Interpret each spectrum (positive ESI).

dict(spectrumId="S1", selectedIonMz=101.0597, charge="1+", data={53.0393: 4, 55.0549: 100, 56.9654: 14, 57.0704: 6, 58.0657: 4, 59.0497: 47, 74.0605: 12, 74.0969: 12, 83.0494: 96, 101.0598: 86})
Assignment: Peaks explained: 83.0494 C5H7O+, 59.0497 C3H7O+, 55.0549 C4H7+. Composition C5H9O2+; not identified further. Elutes at 178 s.

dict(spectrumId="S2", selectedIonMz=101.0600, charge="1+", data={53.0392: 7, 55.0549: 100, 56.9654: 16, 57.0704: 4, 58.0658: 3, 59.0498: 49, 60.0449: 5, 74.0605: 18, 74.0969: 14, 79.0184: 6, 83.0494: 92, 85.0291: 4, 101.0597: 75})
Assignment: Peaks explained: 83.0494 C5H7O+, 55.0549 C4H7+. Likely formula C5H8O2 ([M+H]+, ion C5H9O2+). Elutes at 167 s.
Candidates for C5H8O2 [M+H]+, with the chance of each: Acetylacetone, CC(=O)CC(C)=O (0.35); 4-Oxopentanal, CC(=O)CCC=O (0.10); Glutaraldehyde, O=CCCCC=O (0.09); other (0.46)

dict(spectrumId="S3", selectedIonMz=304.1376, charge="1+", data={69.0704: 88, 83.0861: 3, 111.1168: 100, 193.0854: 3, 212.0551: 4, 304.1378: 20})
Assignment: Fragment formulas: 111.1168 C8H15+, 69.0704 C5H9+. Level 4: C13H22NO7+. Elutes at 178 s.

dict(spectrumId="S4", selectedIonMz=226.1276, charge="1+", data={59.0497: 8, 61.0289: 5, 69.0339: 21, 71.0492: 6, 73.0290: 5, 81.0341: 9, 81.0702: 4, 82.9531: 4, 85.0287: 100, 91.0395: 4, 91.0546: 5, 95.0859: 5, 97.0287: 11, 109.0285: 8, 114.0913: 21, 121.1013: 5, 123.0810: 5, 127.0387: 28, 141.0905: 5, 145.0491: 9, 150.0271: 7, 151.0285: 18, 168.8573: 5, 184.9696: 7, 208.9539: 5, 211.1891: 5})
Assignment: Main product ions: 145.0491 C6H9O4+, 127.0387 C6H7O3+, 97.0287 C5H5O2+, 85.0287 C4H5O2+, 81.0341 C5H5O+, 69.0339 C4H5O+. Composition C8H20NO6+; not identified further. Elutes at 191 s.

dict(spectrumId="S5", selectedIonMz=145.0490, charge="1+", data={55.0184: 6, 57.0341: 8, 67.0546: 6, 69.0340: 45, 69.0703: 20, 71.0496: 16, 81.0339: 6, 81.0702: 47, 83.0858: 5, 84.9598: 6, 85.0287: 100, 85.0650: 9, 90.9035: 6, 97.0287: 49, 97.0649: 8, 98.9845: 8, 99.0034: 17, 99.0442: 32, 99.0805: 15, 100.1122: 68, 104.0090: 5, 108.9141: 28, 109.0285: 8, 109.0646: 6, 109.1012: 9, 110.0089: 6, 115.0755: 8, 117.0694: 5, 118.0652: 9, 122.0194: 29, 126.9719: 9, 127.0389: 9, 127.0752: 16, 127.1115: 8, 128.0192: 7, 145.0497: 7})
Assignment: Peaks explained: 127.0389 C6H7O3+, 99.0442 C5H7O2+, 97.0287 C5H5O2+, 85.0287 C4H5O2+, 71.0496 C4H7O+, 69.0340 C4H5O+. Composition C6H9O4+; not identified further. May be an in-source fragment. Elutes at 189 s.

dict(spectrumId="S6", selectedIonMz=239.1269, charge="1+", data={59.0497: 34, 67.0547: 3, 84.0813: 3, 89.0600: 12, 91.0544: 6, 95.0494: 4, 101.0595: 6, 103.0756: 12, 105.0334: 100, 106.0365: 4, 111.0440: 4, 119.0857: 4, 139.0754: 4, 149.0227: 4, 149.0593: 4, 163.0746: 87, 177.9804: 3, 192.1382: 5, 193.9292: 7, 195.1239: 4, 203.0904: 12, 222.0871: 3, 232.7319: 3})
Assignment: Main product ions: 163.0746 C10H11O2+, 105.0334 C7H5O+, 103.0756 C5H11O2+, 59.0497 C3H7O+. Likely formula C13H18O4 ([M+H]+, ion C13H19O4+). Elutes at 195 s.
Candidates for C13H18O4 [M+H]+, with the chance of each: 2-[2-(2-methoxyethoxy)ethoxy]-1-phenylethanone, COCCOCCOCC(=O)c1ccccc1 (0.14); 1-(2-hydroxypropoxy)propan-2-yl benzoate, CC(O)COCC(C)OC(=O)c1ccccc1 (0.09); other (0.77)

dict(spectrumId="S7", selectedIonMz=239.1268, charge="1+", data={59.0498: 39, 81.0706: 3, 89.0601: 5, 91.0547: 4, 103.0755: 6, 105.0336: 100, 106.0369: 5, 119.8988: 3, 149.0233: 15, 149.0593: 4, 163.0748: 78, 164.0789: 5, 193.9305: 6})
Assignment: Fragment formulas: 163.0748 C10H11O2+, 105.0336 C7H5O+, 59.0498 C3H7O+. Likely formula C13H18O4 ([M+H]+, ion C13H19O4+). Elutes at 184 s.
Candidates for C13H18O4 [M+H]+, with the chance of each: 2-[2-(2-methoxyethoxy)ethoxy]-1-phenylethanone, COCCOCCOCC(=O)c1ccccc1 (0.14); 1-(2-hydroxypropoxy)propan-2-yl benzoate, CC(O)COCC(C)OC(=O)c1ccccc1 (0.09); other (0.77)

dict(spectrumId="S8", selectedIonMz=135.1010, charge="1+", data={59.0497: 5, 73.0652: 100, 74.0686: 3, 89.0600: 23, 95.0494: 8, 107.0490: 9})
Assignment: Main product ions: 89.0600 C4H9O2+, 73.0652 C4H9O+, 59.0497 C3H7O+. Composition C6H15O3+; not identified further. Elutes at 169 s.

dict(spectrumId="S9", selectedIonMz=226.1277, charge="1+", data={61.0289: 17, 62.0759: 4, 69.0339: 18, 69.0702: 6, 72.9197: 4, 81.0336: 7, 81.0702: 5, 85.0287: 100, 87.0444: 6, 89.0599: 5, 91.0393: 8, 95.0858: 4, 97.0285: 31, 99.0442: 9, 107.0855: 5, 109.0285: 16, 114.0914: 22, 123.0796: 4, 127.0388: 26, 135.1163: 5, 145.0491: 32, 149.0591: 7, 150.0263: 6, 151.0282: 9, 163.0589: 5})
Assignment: Main product ions: 145.0491 C6H9O4+, 127.0388 C6H7O3+, 97.0285 C5H5O2+, 85.0287 C4H5O2+. Composition C8H20NO6+; not identified further. Elutes at 180 s.

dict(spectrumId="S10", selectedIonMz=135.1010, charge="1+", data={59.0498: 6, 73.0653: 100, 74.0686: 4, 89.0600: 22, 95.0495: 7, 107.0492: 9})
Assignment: Fragments: 89.0600 C4H9O2+, 73.0653 C4H9O+, 59.0498 C3H7O+. Composition C6H15O3+; not identified further. Elutes at 179 s.

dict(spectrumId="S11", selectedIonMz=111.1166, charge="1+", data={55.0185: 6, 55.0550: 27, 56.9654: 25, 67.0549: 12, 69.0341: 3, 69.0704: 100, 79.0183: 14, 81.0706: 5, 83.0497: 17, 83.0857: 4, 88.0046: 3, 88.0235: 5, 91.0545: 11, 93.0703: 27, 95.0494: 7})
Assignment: Fragments: 69.0704 C5H9+, 67.0549 C5H7+, 55.0550 C4H7+. Composition C8H15+; not identified further. Elutes at 194 s.

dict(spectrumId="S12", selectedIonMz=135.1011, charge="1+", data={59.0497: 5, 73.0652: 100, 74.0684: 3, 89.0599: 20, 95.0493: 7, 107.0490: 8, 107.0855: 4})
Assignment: Fragments: 89.0599 C4H9O2+, 73.0652 C4H9O+, 59.0497 C3H7O+. Composition C6H15O3+; not identified further. Elutes at 189 s.

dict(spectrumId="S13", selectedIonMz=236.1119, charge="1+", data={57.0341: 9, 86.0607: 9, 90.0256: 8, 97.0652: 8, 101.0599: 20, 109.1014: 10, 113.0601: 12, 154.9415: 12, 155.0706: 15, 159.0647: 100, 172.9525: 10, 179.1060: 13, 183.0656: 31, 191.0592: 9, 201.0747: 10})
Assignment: Fragment formulas: 183.0656 C9H11O4+, 159.0647 C7H11O4+, 101.0599 C5H9O2+. Likely formula C9H14O6 ([M+NH4]+, ion C9H18NO6+). Elutes at 175 s.
Candidates for C9H14O6 [M+NH4]+, with the chance of each: triacetin, CC(=O)OCC(COC(C)=O)OC(C)=O (0.41); other (0.59)

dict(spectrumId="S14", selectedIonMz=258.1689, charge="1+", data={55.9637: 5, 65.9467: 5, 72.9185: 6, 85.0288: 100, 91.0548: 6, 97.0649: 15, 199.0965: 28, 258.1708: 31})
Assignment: Assigned ions: 199.0965 C10H15O4+, 97.0649 C6H9O+, 85.0288 C4H5O2+. Composition C13H24NO4+; not identified further. Elutes at 179 s.

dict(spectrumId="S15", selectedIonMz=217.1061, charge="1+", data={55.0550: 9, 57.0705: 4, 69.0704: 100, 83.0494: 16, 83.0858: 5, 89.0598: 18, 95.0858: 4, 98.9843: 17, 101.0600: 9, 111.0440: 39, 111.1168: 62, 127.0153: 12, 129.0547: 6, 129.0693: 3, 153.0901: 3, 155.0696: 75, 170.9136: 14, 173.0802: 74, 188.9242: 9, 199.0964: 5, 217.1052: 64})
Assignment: Fragment formulas: 155.0696 C8H11O3+, 69.0704 C5H9+. Likely formula C10H16O5 ([M+H]+, ion C10H17O5+). Elutes at 173 s.
Candidates, with the chance of each: Lactone G (AA-DEG), O=C1CCCCC(=O)OCCOCCO1 as [M+H]+ (0.30); bis(2-hydroxyethyl) hexanedioate, O=C(CCCCC(=O)OCCO)OCCO as [M+H-H2O]+ (0.10); 6-[2-(2-hydroxyethoxy)ethoxy]-6-oxohexanoic acid, O=C(O)CCCCC(=O)OCCOCCO as [M+H-H2O]+ (0.03); other (0.57)

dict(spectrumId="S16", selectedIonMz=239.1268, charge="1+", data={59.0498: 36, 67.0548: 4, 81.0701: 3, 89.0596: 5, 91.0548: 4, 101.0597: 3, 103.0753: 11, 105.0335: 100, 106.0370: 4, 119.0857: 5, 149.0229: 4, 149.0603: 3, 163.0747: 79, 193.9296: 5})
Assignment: Fragment formulas: 163.0747 C10H11O2+, 119.0857 C9H11+, 105.0335 C7H5O+, 103.0753 C5H11O2+, 89.0596 C4H9O2+, 59.0498 C3H7O+. Likely formula C13H18O4 ([M+H]+, ion C13H19O4+). Elutes at 173 s.
Candidates for C13H18O4 [M+H]+, with the chance of each: 2-[2-(2-methoxyethoxy)ethoxy]-1-phenylethanone, COCCOCCOCC(=O)c1ccccc1 (0.14); 1-(2-hydroxypropoxy)propan-2-yl benzoate, CC(O)COCC(C)OC(=O)c1ccccc1 (0.09); other (0.77)

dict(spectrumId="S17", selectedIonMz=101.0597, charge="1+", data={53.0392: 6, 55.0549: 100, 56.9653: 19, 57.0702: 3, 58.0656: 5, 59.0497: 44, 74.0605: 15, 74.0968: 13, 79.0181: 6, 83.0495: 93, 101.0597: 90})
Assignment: Main product ions: 83.0495 C5H7O+, 59.0497 C3H7O+, 55.0549 C4H7+. Likely formula C5H8O2 ([M+H]+, ion C5H9O2+). Elutes at 189 s.
Candidates for C5H8O2 [M+H]+, with the chance of each: Acetylacetone, CC(=O)CC(C)=O (0.35); 4-Oxopentanal, CC(=O)CCC=O (0.10); Glutaraldehyde, O=CCCCC=O (0.09); other (0.46)

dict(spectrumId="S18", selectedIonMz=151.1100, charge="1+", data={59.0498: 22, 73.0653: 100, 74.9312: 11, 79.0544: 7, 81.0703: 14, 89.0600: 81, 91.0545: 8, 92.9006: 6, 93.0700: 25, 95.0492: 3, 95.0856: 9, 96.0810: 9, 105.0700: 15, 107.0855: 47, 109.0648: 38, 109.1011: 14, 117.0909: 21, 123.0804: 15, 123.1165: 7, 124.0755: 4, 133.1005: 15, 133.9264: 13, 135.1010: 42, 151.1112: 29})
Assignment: Main product ions: 109.0648 C7H9O+, 107.0855 C8H11+, 93.0700 C7H9+, 73.0653 C4H9O+. Composition C10H15O+; not identified further. Elutes at 166 s.

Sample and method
The study covers: Bacteria, Fungi
Instrument: Q Exactive Plus
Study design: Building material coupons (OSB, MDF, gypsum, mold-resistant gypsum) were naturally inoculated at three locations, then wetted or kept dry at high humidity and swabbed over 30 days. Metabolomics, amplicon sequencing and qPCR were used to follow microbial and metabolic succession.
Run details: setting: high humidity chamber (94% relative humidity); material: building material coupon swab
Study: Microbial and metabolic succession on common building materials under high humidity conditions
Tags: metabolomics, built environment
